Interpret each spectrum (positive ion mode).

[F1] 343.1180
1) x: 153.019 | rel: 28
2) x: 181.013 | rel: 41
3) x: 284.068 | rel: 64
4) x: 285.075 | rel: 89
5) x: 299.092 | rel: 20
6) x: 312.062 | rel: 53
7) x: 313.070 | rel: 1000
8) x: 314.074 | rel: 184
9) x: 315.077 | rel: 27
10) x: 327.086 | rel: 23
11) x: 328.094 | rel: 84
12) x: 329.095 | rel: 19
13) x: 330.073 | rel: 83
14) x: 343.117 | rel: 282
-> C19H18O6, [M+H]+: 6-Demethoxytangeretin or an isomer (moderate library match). COc1ccc(-c2cc(=O)c3c(OC)cc(OC)c(OC)c3o2)cc1. Compound class: Phenylpropanoids and polyketides / Flavonoids. Observed at 5.5 min.
Annotated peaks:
343.117: precursor
313.070: C17H13O6+
299.092: C17H15O5+
285.075: C16H13O5+
181.013: C8H5O5+
153.019: C7H5O4+

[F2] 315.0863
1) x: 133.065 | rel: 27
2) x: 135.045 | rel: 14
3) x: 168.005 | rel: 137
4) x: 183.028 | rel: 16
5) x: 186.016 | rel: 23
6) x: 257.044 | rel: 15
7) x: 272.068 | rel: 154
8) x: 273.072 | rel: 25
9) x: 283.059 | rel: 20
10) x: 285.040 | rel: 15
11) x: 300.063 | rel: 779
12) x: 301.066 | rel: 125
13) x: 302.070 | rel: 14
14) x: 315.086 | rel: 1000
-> Ion formula C17H15O6+; adduct and structure open. Likely class: Flavonoids. Observed at 5.6 min.
Annotated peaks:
315.086: precursor
300.063: C16H12O6+•
272.068: C15H12O5+•
168.005: C7H4O5+•

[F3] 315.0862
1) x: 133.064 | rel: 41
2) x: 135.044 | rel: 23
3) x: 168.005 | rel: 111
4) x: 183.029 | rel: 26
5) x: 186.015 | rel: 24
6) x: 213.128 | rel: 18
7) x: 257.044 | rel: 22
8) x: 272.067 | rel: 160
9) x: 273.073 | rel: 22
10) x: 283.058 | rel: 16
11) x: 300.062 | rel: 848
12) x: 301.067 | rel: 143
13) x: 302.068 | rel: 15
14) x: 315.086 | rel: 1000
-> [M+H]+ of C17H14O6: Pectolinarigenin, COc1ccc(-c2cc(=O)c3c(O)c(OC)c(O)cc3o2)cc1, or an isomer much like it. Likely class: Flavonoids. Observed at 5.6 min.
Annotated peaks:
315.086: precursor
300.062: C16H12O6+•
168.005: C7H4O5+•
133.064: C9H9O+
Possible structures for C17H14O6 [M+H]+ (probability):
Pectolinarigenin, COc1ccc(-c2cc(=O)c3c(O)c(OC)c(O)cc3o2)cc1 (47%)
ladanein, COc1ccc(-c2cc(=O)c3c(O)c(O)c(OC)cc3o2)cc1 (7%)
not listed (46%)

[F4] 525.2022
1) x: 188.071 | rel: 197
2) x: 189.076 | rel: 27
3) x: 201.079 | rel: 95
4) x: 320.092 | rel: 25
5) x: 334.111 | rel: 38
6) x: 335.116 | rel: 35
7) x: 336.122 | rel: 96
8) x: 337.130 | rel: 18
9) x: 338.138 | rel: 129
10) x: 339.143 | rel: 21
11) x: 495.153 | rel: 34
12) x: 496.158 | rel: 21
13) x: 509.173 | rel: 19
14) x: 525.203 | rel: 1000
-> No confident match or formula. Observed at 5.6 min.

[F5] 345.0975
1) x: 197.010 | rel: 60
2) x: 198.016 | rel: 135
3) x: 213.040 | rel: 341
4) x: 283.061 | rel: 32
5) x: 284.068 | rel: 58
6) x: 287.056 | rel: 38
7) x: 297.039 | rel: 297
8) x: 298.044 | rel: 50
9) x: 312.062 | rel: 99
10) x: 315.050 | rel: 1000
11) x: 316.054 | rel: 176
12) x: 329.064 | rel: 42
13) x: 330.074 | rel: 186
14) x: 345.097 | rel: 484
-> Likely formula C18H16O7 ([M+H]+, ion C18H17O7+). Likely class: Flavonoids. Observed at 5.7 min.
Annotated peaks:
345.097: precursor
330.074: C17H14O7+•
315.050: C16H11O7+
213.040: C9H9O6+
198.016: C8H6O6+•
Possible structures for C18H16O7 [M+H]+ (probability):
Xanthomicrol, COc1c(OC)c(O)c2c(=O)cc(-c3ccc(O)cc3)oc2c1OC (30%)
Tenaxin I, COc1c(OC)c(O)c2c(=O)cc(-c3ccccc3O)oc2c1OC (18%)
not listed (52%)

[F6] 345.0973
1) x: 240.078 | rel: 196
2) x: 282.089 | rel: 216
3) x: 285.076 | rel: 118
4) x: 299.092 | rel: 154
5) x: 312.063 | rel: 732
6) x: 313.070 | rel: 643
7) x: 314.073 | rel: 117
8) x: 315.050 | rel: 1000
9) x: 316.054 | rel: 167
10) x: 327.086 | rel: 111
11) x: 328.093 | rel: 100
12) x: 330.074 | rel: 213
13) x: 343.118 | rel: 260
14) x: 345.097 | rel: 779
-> [M+H]+ of C18H16O7: Nevadensin, COc1ccc(-c2cc(=O)c3c(O)c(OC)c(O)c(OC)c3o2)cc1, or an isomer much like it. Likely class: Flavonoids. Observed at 5.8 min.
Annotated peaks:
345.097: precursor
330.074: C17H14O7+•
327.086: C18H15O6+
315.050: C16H11O7+
312.063: C17H12O6+•
299.092: C17H15O5+
285.076: C16H13O5+
282.089: C17H14O4+•
240.078: C15H12O3+•
Possible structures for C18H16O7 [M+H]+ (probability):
Nevadensin, COc1ccc(-c2cc(=O)c3c(O)c(OC)c(O)c(OC)c3o2)cc1 (45%)
Pedunculin, COc1ccc(-c2cc(=O)c3c(O)c(OC)c(OC)c(O)c3o2)cc1 (5%)
5,6-Dihydroxy-7,8,4'-trimethoxyflavone, COc1ccc(-c2cc(=O)c3c(O)c(O)c(OC)c(OC)c3o2)cc1 (3%)
not listed (47%)

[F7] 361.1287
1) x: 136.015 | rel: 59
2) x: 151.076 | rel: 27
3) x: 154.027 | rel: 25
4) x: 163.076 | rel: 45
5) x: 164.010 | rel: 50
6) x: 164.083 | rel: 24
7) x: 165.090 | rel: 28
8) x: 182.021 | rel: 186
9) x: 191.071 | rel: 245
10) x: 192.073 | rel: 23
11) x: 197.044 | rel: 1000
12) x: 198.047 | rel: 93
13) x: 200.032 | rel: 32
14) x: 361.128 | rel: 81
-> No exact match. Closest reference: a known compound, COc1ccc(C=CC(=O)c2ccc(OC)cc2OC)c(OC)c1 ([M+H]+ 329.1384), shifted by +31.9898 (+O2). That gives C19H20O7 ([M+H]+). Probably two more oxygens; the site is not known. The formula is firmer than the structure. Observed at 5.9 min.
Annotated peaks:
361.128: precursor
197.044: C9H9O5+
191.071: C11H11O3+
182.021: C8H6O5+•
163.076: C10H11O2+
151.076: C9H11O2+

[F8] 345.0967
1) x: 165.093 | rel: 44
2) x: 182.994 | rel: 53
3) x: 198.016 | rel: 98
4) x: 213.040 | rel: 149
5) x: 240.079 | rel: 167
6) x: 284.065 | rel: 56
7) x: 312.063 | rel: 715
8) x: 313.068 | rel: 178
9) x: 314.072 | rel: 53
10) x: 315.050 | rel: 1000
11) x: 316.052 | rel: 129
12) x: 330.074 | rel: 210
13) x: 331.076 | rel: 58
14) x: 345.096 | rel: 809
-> Level 3: C18H16O7 | [M+H]+ | Nevadensin or isomer | COc1ccc(-c2cc(=O)c3c(O)c(OC)c(O)c(OC)c3o2)cc1. Belongs to Phenylpropanoids and polyketides / Flavonoids. Observed at 5.9 min.
Annotated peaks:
345.096: precursor
330.074: C17H14O7+•
315.050: C16H11O7+
312.063: C17H12O6+•
213.040: C9H9O6+

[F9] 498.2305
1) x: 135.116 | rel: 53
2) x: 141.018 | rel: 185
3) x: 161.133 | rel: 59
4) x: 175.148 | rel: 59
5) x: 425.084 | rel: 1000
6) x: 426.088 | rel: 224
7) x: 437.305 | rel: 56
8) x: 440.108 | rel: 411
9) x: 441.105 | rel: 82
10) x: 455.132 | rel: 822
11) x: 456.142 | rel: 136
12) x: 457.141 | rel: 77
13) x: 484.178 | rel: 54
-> No confident match or formula. Observed at 6.0 min.

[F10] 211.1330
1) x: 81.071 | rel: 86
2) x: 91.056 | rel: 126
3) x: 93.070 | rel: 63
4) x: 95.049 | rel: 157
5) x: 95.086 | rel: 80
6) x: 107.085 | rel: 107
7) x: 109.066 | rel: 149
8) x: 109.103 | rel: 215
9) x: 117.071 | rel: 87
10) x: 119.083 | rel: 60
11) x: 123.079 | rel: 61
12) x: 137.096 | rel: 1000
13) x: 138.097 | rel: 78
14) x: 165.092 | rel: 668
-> Likely formula C12H18O3 ([M+H]+, ion C12H19O3+). Observed at 6.0 min.
Annotated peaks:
165.092: C10H13O2+
137.096: C9H13O+
117.071: C9H9+
109.066: C7H9O+
107.085: C8H11+
95.086: C7H11+
95.049: C6H7O+
93.070: C7H9+
81.071: C6H9+

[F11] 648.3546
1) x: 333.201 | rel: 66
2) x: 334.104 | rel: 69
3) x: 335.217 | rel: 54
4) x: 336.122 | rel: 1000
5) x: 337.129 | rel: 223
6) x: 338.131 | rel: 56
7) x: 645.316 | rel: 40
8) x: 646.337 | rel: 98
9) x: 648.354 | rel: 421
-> Unknown. Observed at 6.2 min.

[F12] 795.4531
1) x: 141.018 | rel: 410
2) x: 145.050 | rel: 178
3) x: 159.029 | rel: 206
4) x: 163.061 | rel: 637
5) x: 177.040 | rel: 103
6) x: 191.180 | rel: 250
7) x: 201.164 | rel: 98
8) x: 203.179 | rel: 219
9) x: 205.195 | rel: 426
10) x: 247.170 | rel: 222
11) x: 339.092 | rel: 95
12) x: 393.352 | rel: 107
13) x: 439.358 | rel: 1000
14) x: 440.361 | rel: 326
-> [M+H]+ of C42H66O14: Zingibroside R1, CC1(C)CCC2(C(=O)O)CCC3(C)C(=CCC4C5(C)CCC(OC6OC(C(=O)O)C(O)C(O)C6OC6OC(CO)C(O)C(O)C6O)C(C)(C)C5CCC43C)C2C1, or an isomer much like it. Likely class: Prenol lipids. Observed at 6.3 min.
Annotated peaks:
439.358: C30H47O2+
393.352: C29H45+
339.092: C12H19O11+
247.170: C16H23O2+
205.195: C15H25+
203.179: C15H23+
201.164: C15H21+
191.180: C14H23+
177.040: C6H9O6+
163.061: C6H11O5+
159.029: C6H7O5+
145.050: C6H9O4+
141.018: C6H5O4+
Possible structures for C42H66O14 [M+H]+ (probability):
Zingibroside R1, CC1(C)CCC2(C(=O)O)CCC3(C)C(=CCC4C5(C)CCC(OC6OC(C(=O)O)C(O)C(O)C6OC6OC(CO)C(O)C(O)C6O)C(C)(C)C5CCC43C)C2C1 (36%)
CC1(C)CCC2(C(=O)O)CCC3(C)C(=CCC4C5(C)CCC(OC6OC(C(=O)O)C(O)C(OC7OC(CO)C(O)C(O)C7O)C6O)C(C)(C)C5CCC43C)C2C1 (10%)
Calendulaglycoside E, CC1(C)CCC2(C(=O)O)CCC3(C)C(=CCC4C5(C)CCC(OC6OC(C(=O)O)C(OC7OC(CO)C(O)C(O)C7O)C(O)C6O)C(C)(C)C5CCC43C)C2C1 (8%)
CC1CCC2(C(=O)OC3OC(CO)C(O)C(O)C3O)CCC3(C)C(=CCC4C5(C)CCC(OC6OC(C(=O)O)C(O)C(O)C6O)C(C)(C)C5CCC43C)C2C1C (6%)
not listed (40%)

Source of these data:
Source given for the study: food metagenome
Mass spectrometer: maXis
Study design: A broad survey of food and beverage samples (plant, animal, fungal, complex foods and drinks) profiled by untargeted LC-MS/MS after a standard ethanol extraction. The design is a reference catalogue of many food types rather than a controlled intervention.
Setting: solid material, frozen
Extract: ethanol-water (19:1)
Material: Tea_herbal
Food category: food_source_plant
Method: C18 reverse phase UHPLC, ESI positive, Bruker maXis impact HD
Title: GFOP - Food - Beverage - Data set 1
MassIVE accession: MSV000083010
